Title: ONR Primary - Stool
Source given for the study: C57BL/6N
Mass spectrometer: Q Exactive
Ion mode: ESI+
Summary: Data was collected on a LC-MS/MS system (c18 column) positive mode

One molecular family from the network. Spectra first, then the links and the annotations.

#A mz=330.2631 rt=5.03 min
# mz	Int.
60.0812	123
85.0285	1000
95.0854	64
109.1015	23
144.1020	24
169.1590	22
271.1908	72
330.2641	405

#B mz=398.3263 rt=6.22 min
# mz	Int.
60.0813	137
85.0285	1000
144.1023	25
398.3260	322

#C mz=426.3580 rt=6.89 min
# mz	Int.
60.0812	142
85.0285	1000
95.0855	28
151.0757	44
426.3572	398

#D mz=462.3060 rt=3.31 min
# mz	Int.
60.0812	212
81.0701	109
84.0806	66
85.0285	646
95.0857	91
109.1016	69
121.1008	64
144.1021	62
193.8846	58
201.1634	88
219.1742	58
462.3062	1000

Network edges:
A to B: +68.0632, +C5H8
A to D: +132.0428, +C5H8O4
B to C: +28.0317, +C2H4

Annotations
A: Level 3: CAR 11:0 | C18H35NO4 | [M+H]+.
B: Ion formula C23H44NO4+; adduct and structure open. Class: Fatty Acyls.
D: Ion formula C23H44NO8+; adduct and structure open. Class: Fatty Acyls.
C: Ion formula C25H48NO4+; adduct and structure open. Class: Fatty Acyls. Confidence 1.00.
